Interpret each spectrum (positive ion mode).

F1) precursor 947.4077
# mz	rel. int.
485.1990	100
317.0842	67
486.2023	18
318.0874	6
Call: Unknown. Observed at 7.2 min. CE 60.

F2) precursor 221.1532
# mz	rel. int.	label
105.0698	100	C8H9+ (C6H12O2 lost)
119.0855	96	C9H11+ (C5H10O2 lost)
133.1011	94	C10H13+ (C4H8O2 lost)
91.0541	83	C7H7+ (C7H14O2 lost)
165.0909	67	C10H13O2+ (C4H8 lost)
151.1117	65	C10H15O+ (C4H6O lost)
221.1534	57	C14H21O2+ precursor
81.0698	43	C6H9+ (C8H12O2 lost)
79.0541	41	C6H7+ (C8H14O2 lost)
161.1326	37	C12H17+ (C2H4O2 lost)
121.1012	31	C9H13+ (C5H8O2 lost)
93.0698	31	C7H9+ (C7H12O2 lost)
83.0489	30	C5H7O+ (C9H14O lost)
107.0854	28	C8H11+ (C6H10O2 lost)
Call: Ion formula C14H21O2+; adduct and structure open. Observed at 7.0 min. CE 60.

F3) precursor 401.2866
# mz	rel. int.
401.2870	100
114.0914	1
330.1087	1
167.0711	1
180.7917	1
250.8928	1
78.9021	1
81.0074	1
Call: Unknown. Observed at 7.1 min. CE 60.

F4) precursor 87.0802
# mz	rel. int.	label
69.0698	100	C5H9+ (H2O lost)
87.0805	35	C5H11O+ precursor
55.0544	16	C4H7+ (CH4O lost)
53.0023	6
59.0493	5	C3H7O+ (C2H4 lost)
57.0700	5	C4H9+ (CH2O lost)
67.0540	3
Call: C5H11O+; most likely C5H10O as [M+H]+. No structure assigned. Observed at 6.9 min. CE 60.
Ranked candidates for C5H10O [M+H]+: Cyclopentanol, OC1CCCC1 25% | 2-Methyltetrahydrofuran, CC1CCCO1 5% | Isoprenol, C=C(C)CCO 4% | Tetrahydropyran, C1CCOCC1 3% | none of these 63%

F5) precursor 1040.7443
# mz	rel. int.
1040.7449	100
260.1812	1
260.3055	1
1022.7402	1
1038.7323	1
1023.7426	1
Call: Unknown. Observed at 7.0 min. CE 60.

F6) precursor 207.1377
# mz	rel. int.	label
69.0334	100	C4H5O+ (C9H14O lost)
95.0854	12	C7H11+ (C6H8O2 lost)
91.0541	11	C7H7+ (C6H12O2 lost)
123.0803	9	C8H11O+ (C5H8O lost)
67.0542	8	C5H7+ (C8H12O2 lost)
149.0959	8	C10H13O+ (C3H6O lost)
105.0699	7	C8H9+ (C5H10O2 lost)
151.0753	6	C9H11O2+ (C4H8 lost)
139.1115	6	C9H15O+ (C4H4O lost)
79.0541	6	C6H7+ (C7H12O2 lost)
149.0232	6
119.0856	5	C9H11+ (C4H8O2 lost)
83.0491	5	C5H7O+ (C8H12O lost)
116.9719	5
Call: Ion formula C13H19O2+; adduct and structure open. Observed at 6.6 min. CE 60.

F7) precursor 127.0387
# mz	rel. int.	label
109.0283	100	C6H5O2+ (H2O lost)
81.0334	93	C5H5O+ (CH2O2 lost)
127.0390	75	C6H7O3+ precursor
69.0334	43	C4H5O+ (C2H2O2 lost)
53.0387	27	C4H5+ (C2H2O3 lost)
97.0283	12	C5H5O2+ (CH2O lost)
113.0190	12
71.0493	12	C4H7O+ (C2O2 lost)
55.0180	11	C3H3O+ (C3H4O2 lost)
81.0698	10
67.0542	9
62.9291	9
85.0648	8
84.9596	8
Call: Ion formula C6H7O3+; adduct and structure open. Class: Organooxygen compounds. Observed at 7.0 min. CE 60.

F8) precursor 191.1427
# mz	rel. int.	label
133.1011	100	C10H13+ (C3H6O lost)
191.1428	68	C13H19O+ precursor
91.0541	54	C7H7+ (C6H12O lost)
107.0854	54	C8H11+ (C5H8O lost)
105.0698	49	C8H9+ (C5H10O lost)
55.9345	46
79.0541	32	C6H7+ (C7H12O lost)
173.1326	24	C13H17+ (H2O lost)
69.0334	24	C4H5O+ (C9H14 lost)
121.1009	24	C9H13+ (C4H6O lost)
93.0698	22	C7H9+ (C6H10O lost)
119.0855	19	C9H11+ (C4H8O lost)
131.0852	19	C10H11+ (C3H8O lost)
67.0540	17	C5H7+ (C8H12O lost)
Call: Ion formula C13H19O+; adduct and structure open. Observed at 6.7 min. CE 60.

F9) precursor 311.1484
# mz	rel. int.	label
93.0698	100	C7H9+
79.0541	65	C6H7+
121.1011	53	C9H13+ (C7H10O6 lost)
91.0541	52	C7H7+
105.0447	30
95.0491	26	C6H7O+
107.0854	22	C8H11+
105.0698	20	C8H9+
69.0334	19	C4H5O+
81.0334	18	C5H5O+
149.0958	14	C10H13O+ (C6H10O5 lost)
85.0283	13	C4H5O2+
77.0384	10	C6H5+
81.0699	8	C6H9+
Call: Ion formula C16H23O6+; adduct and structure open. Observed at 6.9 min. CE 60.

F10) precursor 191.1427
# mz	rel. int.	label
133.1011	100	C10H13+ (C3H6O lost)
191.1429	80	C13H19O+ precursor
105.0698	57	C8H9+ (C5H10O lost)
91.0541	53	C7H7+ (C6H12O lost)
107.0854	40	C8H11+ (C5H8O lost)
121.1010	36	C9H13+ (C4H6O lost)
93.0698	34	C7H9+ (C6H10O lost)
55.9345	33
79.0541	30	C6H7+ (C7H12O lost)
69.0334	26	C4H5O+ (C9H14 lost)
84.9595	22
147.1167	20	C11H15+ (C2H4O lost)
149.1323	18	C11H17+ (C2H2O lost)
135.0804	18	C9H11O+ (C4H8 lost)
Call: Ion formula C13H19O+; adduct and structure open. Observed at 7.1 min. CE 60.

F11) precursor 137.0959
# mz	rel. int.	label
137.0960	100	C9H13O+ precursor
122.0725	79	C8H10O+•
107.0490	41	C7H7O+ (C2H6 lost)
109.1011	22	C8H13+ (CO lost)
67.0542	19	C5H7+ (C4H6O lost)
72.9370	14
91.0541	14	C7H7+ (C2H6O lost)
104.9632	13
79.0541	11	C6H7+ (C3H6O lost)
90.9475	10
81.0698	10	C6H9+ (C3H4O lost)
119.0855	10	C9H11+ (H2O lost)
121.0648	9	C8H9O+ (CH4 lost)
95.0854	9	C7H11+ (C2H2O lost)
Call: Ion formula C9H13O+; adduct and structure open. Observed at 6.8 min. CE 60.

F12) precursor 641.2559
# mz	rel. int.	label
641.2554	100	C32H42NaO12+ precursor
233.0782	88	C11H14NaO4+
413.1566	80	C21H26NaO7+
444.1747	77	C22H29NaO8+•
247.0939	50	C12H16NaO4+
189.0523	47	C9H10NaO3+
234.0858	40	C11H15NaO4+•
399.1406	34	C20H24NaO7+
216.0753	20	C11H13NaO3+•
414.1605	20
445.1817	19	C22H30NaO8+ (C10H12O4 lost)
429.1502	17
232.0708	6
443.1631	6
Call: C32H42NaO12+; most likely C32H42O12 as [M+Na]+. No structure assigned. Class: Dibenzylbutane lignans. Observed at 7.1 min. CE 60.

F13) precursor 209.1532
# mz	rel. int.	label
137.0960	100	C9H13O+ (C4H8O lost)
133.1011	99	C10H13+ (C3H8O2 lost)
91.0541	82	C7H7+ (C6H14O2 lost)
107.0854	40	C8H11+ (C5H10O2 lost)
105.0698	39	C8H9+ (C5H12O2 lost)
79.0541	38	C6H7+ (C7H14O2 lost)
81.0698	37	C6H9+ (C7H12O2 lost)
84.9595	34
122.0725	31	C8H10O+•
121.1011	30	C9H13+ (C4H8O2 lost)
135.0803	28	C9H11O+ (C4H10O lost)
109.0647	23	C7H9O+ (C6H12O lost)
95.0490	22	C6H7O+ (C7H14O lost)
67.0541	22	C5H7+ (C8H14O2 lost)
Call: Ion formula C13H21O2+; adduct and structure open. Observed at 6.8 min. CE 60.

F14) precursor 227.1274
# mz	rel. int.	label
93.0698	100	C7H9+ (C5H10O4 lost)
107.0854	99	C8H11+ (C4H8O4 lost)
79.0542	91	C6H7+ (C6H12O4 lost)
95.0491	82	C6H7O+ (C6H12O3 lost)
169.0860	81	C9H13O3+ (C3H6O lost)
105.0697	78	C8H9+ (C4H10O4 lost)
91.0541	77	C7H7+ (C5H12O4 lost)
163.1118	69	C11H15O+ (CH2O2 + H2O lost)
67.0541	65	C5H7+ (C7H12O4 lost)
81.0697	58	C6H9+ (C6H10O4 lost)
85.0646	53	C5H9O+ (C7H10O3 lost)
55.0179	51	C3H3O+ (C9H16O3 lost)
121.1010	51	C9H13+ (C3H6O4 lost)
123.0804	48	C8H11O+ (C4H8O3 lost)
Call: C12H19O4+; most likely C12H18O4 as [M+H]+. No structure assigned. Observed at 6.5 min. CE 60.
Ranked candidates for C12H18O4 [M+H]+: 5-[4-(5-oxooxolan-2-yl)butyl]oxolan-2-one, O=C1CCC(CCCCC2CCC(=O)O2)O1 11% | none of these 89%

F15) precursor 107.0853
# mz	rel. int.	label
91.0541	100	C7H7+ (CH4 lost)
107.0854	43	C8H11+ precursor
105.0698	25
65.0385	20	C5H5+ (C3H6 lost)
79.0541	11	C6H7+ (C2H4 lost)
92.0619	3
Call: Ion formula C8H11+; adduct and structure open. Observed at 6.5 min. CE 60.

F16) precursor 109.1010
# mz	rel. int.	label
67.0542	100	C5H7+ (C3H6 lost)
109.1011	60	C8H13+ precursor
81.0698	47	C6H9+ (C2H4 lost)
81.0334	21
79.0541	21	C6H7+ (C2H6 lost)
94.0411	14
53.0387	10	C4H5+ (C4H8 lost)
91.0542	9
55.0545	9	C4H7+ (C4H6 lost)
65.0387	9	C5H5+ (C3H8 lost)
107.0857	5
69.0700	5	C5H9+ (C3H4 lost)
95.0491	3
Call: Ion formula C8H13+; adduct and structure open. Observed at 6.6 min. CE 60.

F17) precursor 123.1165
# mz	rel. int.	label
81.0698	100	C6H9+ (C3H6 lost)
123.1167	25	C9H15+ precursor
79.0541	22	C6H7+ (C3H8 lost)
67.0542	13	C5H7+ (C4H8 lost)
95.0854	11	C7H11+ (C2H4 lost)
55.0543	3
Call: Ion formula C9H15+; adduct and structure open. Observed at 6.6 min. CE 60.

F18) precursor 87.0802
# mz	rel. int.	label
69.0698	100	C5H9+ (H2O lost)
87.0803	35	C5H11O+ precursor
55.0544	10	C4H7+ (CH4O lost)
69.0336	5
57.0700	5	C4H9+ (CH2O lost)
59.0493	4	C3H7O+ (C2H4 lost)
57.0335	4
67.0545	4
Call: C5H11O+; most likely C5H10O as [M+H]+. No structure assigned. Observed at 6.8 min. CE 60.
Ranked candidates for C5H10O [M+H]+: Cyclopentanol, OC1CCCC1 25% | 2-Methyltetrahydrofuran, CC1CCCO1 5% | Isoprenol, C=C(C)CCO 4% | Tetrahydropyran, C1CCOCC1 3% | none of these 63%

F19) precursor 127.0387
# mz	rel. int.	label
109.0283	100	C6H5O2+ (H2O lost)
81.0334	90	C5H5O+ (CH2O2 lost)
127.0390	78	C6H7O3+ precursor
69.0334	41	C4H5O+ (C2H2O2 lost)
109.1011	28
53.0387	24	C4H5+ (C2H2O3 lost)
69.0698	22
67.0542	20
81.0698	14
71.0490	11	C4H7O+ (C2O2 lost)
113.0187	11
55.0181	10	C3H3O+ (C3H4O2 lost)
97.0284	8	C5H5O2+ (CH2O lost)
62.9290	7
Call: Ion formula C6H7O3+; adduct and structure open. Class: Organooxygen compounds. Observed at 6.6 min. CE 60.

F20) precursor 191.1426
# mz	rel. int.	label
133.1011	100	C10H13+ (C3H6O lost)
105.0698	37	C8H9+ (C5H10O lost)
91.0541	34	C7H7+ (C6H12O lost)
107.0854	30	C8H11+ (C5H8O lost)
55.9345	26
79.0541	20	C6H7+ (C7H12O lost)
191.1432	19	C13H19O+ precursor
121.1011	17	C9H13+ (C4H6O lost)
137.0960	15	C9H13O+ (C4H6 lost)
149.1326	14	C11H17+ (C2H2O lost)
93.0698	14	C7H9+ (C6H10O lost)
84.9596	12
69.0333	11	C4H5O+ (C9H14 lost)
119.0855	11	C9H11+ (C4H8O lost)
Call: Ion formula C13H19O+; adduct and structure open. Observed at 7.0 min. CE 60.

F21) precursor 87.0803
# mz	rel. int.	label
69.0698	100	C5H9+ (H2O lost)
87.0804	33	C5H11O+ precursor
55.0544	16	C4H7+ (CH4O lost)
53.0025	6
57.0701	5	C4H9+ (CH2O lost)
59.0492	5	C3H7O+ (C2H4 lost)
Call: C5H11O+; most likely C5H10O as [M+H]+. No structure assigned. Observed at 6.6 min. CE 60.
Ranked candidates for C5H10O [M+H]+: Cyclopentanol, OC1CCCC1 25% | 2-Methyltetrahydrofuran, CC1CCCO1 5% | Isoprenol, C=C(C)CCO 4% | Tetrahydropyran, C1CCOCC1 3% | none of these 63%

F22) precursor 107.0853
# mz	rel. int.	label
91.0541	100	C7H7+ (CH4 lost)
107.0855	45	C8H11+ precursor
105.0699	25
79.0542	22	C6H7+ (C2H4 lost)
65.0385	21	C5H5+ (C3H6 lost)
105.0450	8
56.9650	7
95.0492	6
92.0619	4
77.0385	3
Call: Ion formula C8H11+; adduct and structure open. Observed at 6.7 min. CE 60.

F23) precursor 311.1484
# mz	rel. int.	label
93.0698	100	C7H9+
79.0541	70	C6H7+
121.1011	47	C9H13+ (C7H10O6 lost)
91.0541	47	C7H7+
105.0447	32
107.0854	26	C8H11+
95.0490	25	C6H7O+
105.0697	15	C8H9+
69.0334	12	C4H5O+
77.0384	11	C6H5+
149.0960	10	C10H13O+ (C6H10O5 lost)
81.0334	9	C5H5O+
85.0282	8	C4H5O2+
67.0541	6	C5H7+
Call: Ion formula C16H23O6+; adduct and structure open. Observed at 7.0 min. CE 60.

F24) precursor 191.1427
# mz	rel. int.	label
133.1011	100	C10H13+ (C3H6O lost)
105.0698	27	C8H9+ (C5H10O lost)
91.0541	26	C7H7+ (C6H12O lost)
107.0854	20	C8H11+ (C5H8O lost)
137.0960	17	C9H13O+ (C4H6 lost)
79.0541	14	C6H7+ (C7H12O lost)
191.1428	12	C13H19O+ precursor
121.1011	11	C9H13+ (C4H6O lost)
149.1324	9	C11H17+ (C2H2O lost)
69.0334	9	C4H5O+ (C9H14 lost)
93.0698	8	C7H9+ (C6H10O lost)
119.0854	8	C9H11+ (C4H8O lost)
122.0725	7
173.1325	7	C13H17+ (H2O lost)
Call: Ion formula C13H19O+; adduct and structure open. Observed at 6.8 min. CE 60.

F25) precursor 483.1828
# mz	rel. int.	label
317.0842	100	C11H18NaO9+ (C10H14O2 lost)
483.1829	28	C21H32NaO11+ precursor
318.0874	8
114.0912	6
Call: C21H32NaO11+; most likely C21H32O11 as [M+Na]+. No structure assigned. Observed at 6.8 min. CE 60.
Ranked candidates for C21H32O11 [M+Na]+: C=C(C)C1CC=C(C(=O)OC2OC(COC3OCC(O)C(O)C3O)C(O)C(O)C2O)CC1 16% | CC1(C)C2CC=C(C(=O)OC3OC(COC4OCC(O)C(O)C4O)C(O)C(O)C3O)C1C2 4% | none of these 80%

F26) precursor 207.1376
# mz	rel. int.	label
91.0541	100	C7H7+ (C6H12O2 lost)
95.0854	79	C7H11+ (C6H8O2 lost)
125.0597	62	C7H9O2+ (C6H10 lost)
105.0699	61	C8H9+ (C5H10O2 lost)
135.0804	61	C9H11O+ (C4H8O lost)
67.0541	58	C5H7+ (C8H12O2 lost)
149.0232	56
79.0541	44	C6H7+ (C7H12O2 lost)
123.0805	43	C8H11O+ (C5H8O lost)
65.0385	41	C5H5+ (C8H14O2 lost)
164.0465	39
95.0490	39	C6H7O+ (C7H12O lost)
119.0855	35	C9H11+ (C4H8O2 lost)
107.0853	34	C8H11+ (C5H8O2 lost)
Call: Ion formula C13H19O2+; adduct and structure open. Observed at 6.7 min. CE 60.

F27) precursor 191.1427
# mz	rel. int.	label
105.0698	100	C8H9+ (C5H10O lost)
91.0541	99	C7H7+ (C6H12O lost)
121.1010	62	C9H13+ (C4H6O lost)
191.1428	54	C13H19O+ precursor
107.0855	50	C8H11+ (C5H8O lost)
71.0491	45	C4H7O+ (C9H12 lost)
79.0541	43	C6H7+ (C7H12O lost)
131.0856	41	C10H11+ (C3H8O lost)
119.0856	40	C9H11+ (C4H8O lost)
55.9345	35
173.1325	34	C13H17+ (H2O lost)
67.0542	32	C5H7+ (C8H12O lost)
133.1010	29	C10H13+ (C3H6O lost)
123.0804	29	C8H11O+ (C5H8 lost)
Call: Ion formula C13H19O+; adduct and structure open. Observed at 6.5 min. CE 60.

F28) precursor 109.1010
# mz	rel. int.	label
67.0541	100	C5H7+ (C3H6 lost)
109.1011	69	C8H13+ precursor
81.0698	35	C6H9+ (C2H4 lost)
79.0541	16	C6H7+ (C2H6 lost)
55.0543	9	C4H7+ (C4H6 lost)
69.0697	8	C5H9+ (C3H4 lost)
81.0335	7
65.0385	7	C5H5+ (C3H8 lost)
94.0413	5
53.0387	5	C4H5+ (C4H8 lost)
107.0852	4
Call: Ion formula C8H13+; adduct and structure open. Observed at 6.5 min. CE 60.

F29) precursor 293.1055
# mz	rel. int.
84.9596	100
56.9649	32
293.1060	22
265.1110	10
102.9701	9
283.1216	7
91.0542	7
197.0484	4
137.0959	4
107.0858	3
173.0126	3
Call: No confident match or formula. Observed at 6.7 min. CE 60.

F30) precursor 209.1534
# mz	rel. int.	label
133.1011	100	C10H13+ (C3H8O2 lost)
137.0960	90	C9H13O+ (C4H8O lost)
91.0541	69	C7H7+ (C6H14O2 lost)
107.0854	43	C8H11+ (C5H10O2 lost)
105.0698	38	C8H9+ (C5H12O2 lost)
79.0541	36	C6H7+ (C7H14O2 lost)
81.0698	31	C6H9+ (C7H12O2 lost)
122.0725	28	C8H10O+•
135.0803	28	C9H11O+ (C4H10O lost)
121.1010	26	C9H13+ (C4H8O2 lost)
149.1324	20	C11H17+ (C2H4O2 lost)
109.0647	19	C7H9O+ (C6H12O lost)
115.0541	17
67.0541	14	C5H7+ (C8H14O2 lost)
Call: Ion formula C13H21O2+; adduct and structure open. Observed at 6.7 min. CE 60.

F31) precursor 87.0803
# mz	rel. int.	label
69.0698	100	C5H9+ (H2O lost)
87.0804	40	C5H11O+ precursor
55.0544	15	C4H7+ (CH4O lost)
53.0025	6
59.0494	3
Call: C5H11O+; most likely C5H10O as [M+H]+. No structure assigned. Observed at 7.1 min. CE 60.
Ranked candidates for C5H10O [M+H]+: Cyclopentanol, OC1CCCC1 25% | 2-Methyltetrahydrofuran, CC1CCCO1 5% | Isoprenol, C=C(C)CCO 4% | Tetrahydropyran, C1CCOCC1 3% | none of these 63%

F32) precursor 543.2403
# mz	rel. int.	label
543.2407	100	C24H40NaO12+ precursor
373.1096	7	C14H22NaO10+ (C10H18O2 lost)
483.2181	5
413.1772	3	C18H30NaO9+ (C6H10O3 lost)
513.2293	2	C23H38NaO11+ (CH2O lost)
375.1268	1	C14H24NaO10+ (C10H16O2 lost)
79.0542	1	C6H7+
371.1657	1
374.1112	1
91.0543	1	C7H7+
114.0916	1
357.1139	1
213.0738	1	C8H14NaO5+
353.1558	1	C16H26NaO7+ (C8H14O5 lost)
Call: C24H40NaO12+; most likely C24H40O12 as [M+Na]+. No structure assigned. Observed at 7.1 min. CE 60.

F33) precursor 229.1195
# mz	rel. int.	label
229.1206	100	C13H18NaO2+ precursor
67.0543	26	C5H7+ (C8H11NaO2 lost)
93.0699	21	C7H9+ (C6H9NaO2 lost)
79.0544	21	C6H7+ (C7H11NaO2 lost)
81.0701	19	C6H9+ (C7H9NaO2 lost)
98.9754	19
109.1010	18	C8H13+ (C5H5NaO2 lost)
56.9648	18
91.0542	16	C7H7+ (C6H11NaO2 lost)
95.0853	14	C7H11+ (C6H7NaO2 lost)
74.9467	11
51.0331	10
56.9891	9
Call: Ion formula C13H18NaO2+; adduct and structure open. This ion alone may not settle the call. Observed at 6.6 min. CE 60.

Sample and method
Organism: Quercus ilex
Mass spectrometer: Thermo Q Exactive Orbitrap
Run details: method: positive mode; material: leaf; time: day 12; treatment: combined stress (P. cinnamomi inoculation plus drought); chromatography: Reversed phase; ACQUITY UPLC BEH C18 (100 x 2.1mm,1.7um)
Project: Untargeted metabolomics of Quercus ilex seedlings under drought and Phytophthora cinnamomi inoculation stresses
